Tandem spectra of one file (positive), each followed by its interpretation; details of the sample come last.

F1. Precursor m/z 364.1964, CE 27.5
strong (>30%): 167.1067 [C10H15O2+] 109.0651 [C7H9O+] 185.1173 [C10H17O3+] 125.0963 [C8H13O+]
medium (5-30%): 85.0290 [C4H5O2+] 107.0860 [C8H11+] 149.0962 [C10H13O+] 121.1016 [C9H13+] 139.1118 [C9H15O+] 123.0811 [C8H11O+] 93.0704 [C7H9+] 59.0500 [C3H7O+] 67.0550 [C5H7+] 69.0345 [C4H5O+] 149.0598 [C9H9O2+] 145.0500 [C6H9O4+] 97.0651 [C6H9O+] 121.0653 [C8H9O+]
weak (<5%): 97.0292 [C5H5O2+] 79.0548 [C6H7+] 81.0705 [C6H9+] 127.0392 [C6H7O3+] 186.1208 111.0447 [C6H7O2+]
C16H30NO8+; most likely C16H26O8 as [M+NH4]+. No structure assigned.

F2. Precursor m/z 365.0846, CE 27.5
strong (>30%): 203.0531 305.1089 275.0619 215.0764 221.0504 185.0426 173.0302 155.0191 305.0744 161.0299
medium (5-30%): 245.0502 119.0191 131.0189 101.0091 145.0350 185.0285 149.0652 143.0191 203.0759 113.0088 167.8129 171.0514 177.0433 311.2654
No annotation.

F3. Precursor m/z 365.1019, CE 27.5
strong (>30%): 323.0914 [C19H15O5+ (C2H2O lost)] 265.0860 [C17H13O3+]
medium (5-30%): 293.0807 [C18H13O4+ (C3H4O2 lost)] 250.0626 [C16H10O3+•] 365.1024 [C21H17O6+ (precursor)] 222.0674 [C15H10O2+•] 233.0599 [C16H9O2+] 291.0652 [C18H11O4+ (C3H6O2 lost)] 205.0650 [C15H9O+] 324.0958 261.0550 [C17H9O3+] 263.0705 [C17H11O3+] 322.0829 294.0519 307.0604 [C18H11O5+ (C3H6O lost)] 237.0917 [C16H13O2+] 279.0647
weak (<5%): 194.0726 278.0573 119.0857 [C9H11+] 251.0352 91.0535 [C7H7+] 107.0845 133.0998 235.0756 [C16H11O2+] 157.1014 105.0689 145.1012 81.0693 [C6H9+]
The ion is C21H17O6+.

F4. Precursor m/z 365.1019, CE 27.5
strong (>30%): 323.0913 [C19H15O5+ (C2H2O lost)] 265.0859 [C17H13O3+]
medium (5-30%): 293.0804 [C18H13O4+ (C3H4O2 lost)] 365.1017 [C21H17O6+ (precursor)] 250.0624 [C16H10O3+•] 205.0648 [C15H9O+] 233.0598 [C16H9O2+] 291.0650 [C18H11O4+ (C3H6O2 lost)] 263.0704 [C17H11O3+] 222.0673 324.0955 261.0545 [C17H9O3+] 279.0651 [C17H11O4+ (C4H6O2 lost)] 307.0608 [C18H11O5+ (C3H6O lost)] 322.0836 294.0520 292.0724 237.0904 [C16H13O2+] 305.0804 [C19H13O4+ (C2H4O2 lost)]
weak (<5%): 235.0755 [C16H11O2+] 251.0333 194.0727 308.0671 278.0576 321.0765 [C19H13O5+ (C2H4O lost)]
The ion is C21H17O6+.

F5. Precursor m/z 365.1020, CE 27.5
strong (>30%): 323.0912 [C19H15O5+ (C2H2O lost)] 265.0859 [C17H13O3+]
medium (5-30%): 365.1019 [C21H17O6+ (precursor)] 293.0804 [C18H13O4+ (C3H4O2 lost)] 250.0623 [C16H10O3+•] 233.0597 [C16H9O2+] 263.0701 [C17H11O3+] 205.0647 [C15H9O+] 222.0676 291.0651 [C18H11O4+ (C3H6O2 lost)] 322.0830 279.0647 324.0955 307.0596 261.0547 [C17H9O3+] 294.0518 237.0909 [C16H13O2+] 305.0799 350.0775 194.0727 308.0679 333.0752 278.0576 292.0721
weak (<5%): 251.0336 262.0621 337.1072 [C20H17O5+ (CO lost)] 235.0754 [C16H11O2+] 321.0760 [C19H13O5+ (C2H4O lost)] 251.0689
The ion is C21H17O6+.

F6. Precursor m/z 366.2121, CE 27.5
strong (>30%): 169.1225 [C10H17O2+] 151.1118 [C10H15O+] 81.0706 [C6H9+] 107.0860 [C8H11+]
medium (5-30%): 123.1170 [C9H15+] 133.1012 [C10H13+] 85.0291 [C4H5O2+] 93.0704 [C7H9+] 71.0500 [C4H7O+] 109.1015 [C8H13+] 67.0550 [C5H7+] 79.0549 [C6H7+] 105.0706 [C8H9+] 95.0861 [C7H11+] 69.0706 [C5H9+] 60.0453 91.0548 [C7H7+] 97.0290 [C5H5O2+] 83.0498 [C5H7O+] 109.0655 [C7H9O+] 69.0343 [C4H5O+]
weak (<5%): 81.0341 [C5H5O+] 97.0651 [C6H9O+] 57.0344 [C3H5O+] 55.0550 [C4H7+] 59.0499 [C3H7O+] 95.0497 [C6H7O+] 70.9880 127.1119 [C8H15O+] 55.0186 [C3H3O+]
C16H32NO8+; most likely C16H28O8 as [M+NH4]+. No structure assigned.

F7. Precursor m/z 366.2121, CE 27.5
strong (>30%): 109.1015 [C8H13+] 69.0707 [C5H9+]
medium (5-30%): 133.0287 [C8H5O2+] 169.1223 [C10H17O2+] 137.0597 [C8H9O2+] 127.1118 [C8H15O+] 123.1173 [C9H15+] 151.1120 [C10H15O+] 187.1329 [C10H19O3+] 81.0704 [C6H9+] 107.0860 [C8H11+] 67.0552 [C5H7+] 95.0861 [C7H11+] 71.0498 [C4H7O+] 159.0802 [C11H11O+] 133.1014 [C10H13+] 105.0703 [C8H9+] 91.0548 [C7H7+] 349.1427 213.0909 122.0367
weak (<5%): 109.0651 [C7H9O+] 119.0860 [C9H11+] 199.0744 243.1027 187.0761 [C12H11O2+]
C16H32NO8+; most likely C16H28O8 as [M+NH4]+. No structure assigned.

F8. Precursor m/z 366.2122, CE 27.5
strong (>30%): 107.0860 [C8H11+] 151.1119 [C10H15O+] 81.0704 [C6H9+] 133.1014 [C10H13+] 123.1172 [C9H15+] 93.0704 [C7H9+]
medium (5-30%): 83.0498 [C5H7O+] 85.0290 [C4H5O2+] 105.0703 [C8H9+] 281.1498 109.1017 [C8H13+] 91.0548 [C7H7+] 79.0550 [C6H7+] 69.0341 [C4H5O+] 147.0913 111.0807 [C7H11O+] 169.1222 [C10H17O2+] 95.0496 [C6H7O+] 71.0497 [C4H7O+] 121.1013 [C9H13+] 108.0891 67.0550 [C5H7+] 95.0863 [C7H11+] 132.9356 97.0290 [C5H5O2+] 61.9005 55.0550 [C4H7+] 104.8760 139.8896 57.0343 [C3H5O+] 117.0449
C16H32NO8+; most likely C16H28O8 as [M+NH4]+. No structure assigned.

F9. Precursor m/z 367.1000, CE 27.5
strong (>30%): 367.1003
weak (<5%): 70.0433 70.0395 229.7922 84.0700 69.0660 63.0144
Unassigned.

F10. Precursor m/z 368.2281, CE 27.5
strong (>30%): 153.1277 [C10H17O+] 135.1170 [C10H15+] 85.0291 [C4H5O2+]
medium (5-30%): 107.0859 [C8H11+] 93.0705 [C7H9+] 109.1015 [C8H13+] 97.0290 [C5H5O2+] 95.0858 [C7H11+] 189.0760 [C8H13O5+] 145.0493 [C6H9O4+] 163.0601 [C6H11O5+] 97.0651 [C6H9O+] 59.0500 [C3H7O+] 52.9014
C16H34NO8+; most likely C16H30O8 as [M+NH4]+. No structure assigned.

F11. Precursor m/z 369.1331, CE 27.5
strong (>30%): 369.1331 [C21H21O6+ (precursor)] 325.0707 [C18H13O6+ (C3H8 lost)]
medium (5-30%): 265.0496 [C16H9O4+] 297.0394 [C16H9O6+ (C5H12 lost)] 340.0938 [C19H16O6+•] 310.0470 339.0863 [C19H15O6+ (C2H6 lost)]
weak (<5%): 267.0652 [C16H11O4+] 354.1094 [C20H18O6+•] 297.0757 [C17H13O5+ (C4H8O lost)] 91.0549 [C7H7+] 292.0363 353.1024 [C20H17O6+ (CH4 lost)] 326.0738 239.0703 [C15H11O3+] 264.0421 293.0444 337.1069 [C20H17O5+ (CH4O lost)] 279.0657 [C17H11O4+ (C4H10O2 lost)] 266.0530 309.0760 [C18H13O5+ (C3H8O lost)] 325.1051 307.0970 [C19H15O4+ (C2H6O2 lost)] 295.0600 [C17H11O5+ (C4H10O lost)] 271.0602 [C15H11O5+ (C6H10O lost)] 269.0450 [C15H9O5+] 281.0812 [C17H13O4+ (C4H8O2 lost)] 311.0916 [C18H15O5+ (C3H6O lost)] 313.0699
Best ion formula, uncertain: C21H21O6+.

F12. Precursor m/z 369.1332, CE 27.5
strong (>30%): 207.1016 [C12H15O3+] 369.1330 [C21H21O6+ (precursor)] 132.0571 [C9H8O+•] 295.0956
medium (5-30%): 337.1071 [C20H17O5+ (CH4O lost)] 311.0913 [C18H15O5+ (C3H6O lost)] 119.0494 [C8H7O+] 280.0729 [C17H12O4+•] 281.0801 147.0806 [C10H11O+] 279.0655 [C17H11O4+ (C4H10O2 lost)] 327.1219 297.0759 [C17H13O5+ (C4H8O lost)] 179.1067 [C11H15O2+] 296.0675 [C17H12O5+•] 265.0860 [C17H13O3+] 294.0879 339.1219 251.0704 [C16H11O3+] 263.0700 [C17H11O3+] 253.0859 [C16H13O3+] 326.1145 [C19H18O5+•] 267.0651 [C16H11O4+] 265.0502 [C16H9O4+] 175.0752 [C11H11O2+] 237.0542 [C15H9O3+] 266.0583 338.1138 59.0500 [C3H7O+] 91.0548 [C7H7+] 121.0649 [C8H9O+] 295.0605 [C17H11O5+ (C4H10O lost)] 119.0858 [C9H11+] 309.1118 [C19H17O4+ (C2H4O2 lost)] 237.0908 [C16H13O2+] 255.0654 [C15H11O4+]
The ion is C21H21O6+.

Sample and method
Organism listed for the study: Schisandra chinensis
Mass spectrometer: Q Exactive
Project: Reference metabolome of Schisandra chinensis, several tissues, redundant spectra removed
